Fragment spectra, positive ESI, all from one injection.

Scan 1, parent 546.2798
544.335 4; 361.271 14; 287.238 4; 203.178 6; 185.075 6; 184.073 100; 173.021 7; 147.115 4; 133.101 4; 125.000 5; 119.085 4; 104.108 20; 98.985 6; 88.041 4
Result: Ion C26H45NO9P+, likely [M+H]+ of C26H44NO9P; structure open. Likely class: Glycerophospholipids. tR 6.5 min.
Peak assignments: 287.238 C20H31O+ | 173.021 C3H10O6P+ | 133.101 C10H13+ | 125.000 C2H6O4P+ | 119.085 C9H11+ | 104.108 C5H14NO+ | 98.985 H4O4P+

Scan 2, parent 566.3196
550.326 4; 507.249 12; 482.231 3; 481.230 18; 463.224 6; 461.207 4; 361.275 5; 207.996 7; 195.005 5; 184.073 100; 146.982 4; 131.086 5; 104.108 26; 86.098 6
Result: Composition C28H50NNaO7P+; not identified further. Likely class: Glycerophospholipids. tR 6.5 min.
Peak assignments: 507.249 C25H41NaO7P+ (loss of C3H9N) | 481.230 C23H39NaO7P+ (loss of C5H11N) | 463.224 C23H37NaO6P+ | 361.275 C23H37O3+ | 146.982 C2H5NaO4P+ | 131.086 C10H11+ | 104.108 C5H14NO+

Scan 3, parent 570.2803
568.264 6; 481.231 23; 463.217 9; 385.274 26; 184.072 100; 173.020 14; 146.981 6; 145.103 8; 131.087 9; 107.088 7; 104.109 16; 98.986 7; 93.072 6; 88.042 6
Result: Composition C28H45NO9P+; not identified further. tR 6.5 min.
Peak assignments: 173.020 C3H10O6P+ | 98.986 H4O4P+

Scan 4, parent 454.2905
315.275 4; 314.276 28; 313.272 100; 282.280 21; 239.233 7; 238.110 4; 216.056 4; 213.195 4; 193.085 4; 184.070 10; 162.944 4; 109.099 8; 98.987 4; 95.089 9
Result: Composition C21H45NO7P+; not identified further. tR 6.6 min.
Peak assignments: 313.272 C19H37O3+ | 282.280 C18H36NO+

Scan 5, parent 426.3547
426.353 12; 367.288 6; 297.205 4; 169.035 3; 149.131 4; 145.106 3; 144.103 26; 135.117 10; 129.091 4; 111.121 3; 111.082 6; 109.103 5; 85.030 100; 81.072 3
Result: CAR 18:1, C25H47NO4, [M+H]+; acylcarnitine by its class-specific fragments. The chain is known only by its carbons and double bonds. tR 7.4 min.
Peak assignments: 426.353 C25H48NO4+ (precursor) | 144.103 C7H14NO2+ | 135.117 C10H15+ | 129.091 C7H13O2+ | 111.082 C7H11O+ | 85.030 C4H5O2+

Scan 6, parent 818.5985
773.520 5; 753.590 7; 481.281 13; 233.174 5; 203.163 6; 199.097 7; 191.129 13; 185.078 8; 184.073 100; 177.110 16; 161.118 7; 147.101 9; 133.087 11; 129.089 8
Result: ether phosphatidylcholine; PC O-40:7; C48H84NO7P; [M+H]+. tR 9.8 min.
Peak assignments: 233.174 C12H25O4+ | 199.097 C10H15O4+ | 191.129 C9H19O4+ | 161.118 C8H17O3+ | 147.101 C7H15O3+

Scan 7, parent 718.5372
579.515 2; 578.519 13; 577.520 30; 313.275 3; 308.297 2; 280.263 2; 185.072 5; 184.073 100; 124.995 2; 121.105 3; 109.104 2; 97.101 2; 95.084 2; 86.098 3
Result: Composition C39H77NO8P+; not identified further. Likely class: Glycerophospholipids. tR 13.2 min.
Peak assignments: 578.519 C36H68NO4+ | 577.520 C37H69O4+

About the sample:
Species: Mus musculus
Instrument: maXis 4G
Study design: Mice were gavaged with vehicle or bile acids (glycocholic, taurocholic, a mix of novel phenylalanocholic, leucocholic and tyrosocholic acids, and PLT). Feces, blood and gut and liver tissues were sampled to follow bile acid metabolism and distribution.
Run details: extract: methanol-water (7:3); material: blood; treatment: glycocholic acid gavage
Title: Bile acids gavage experiment
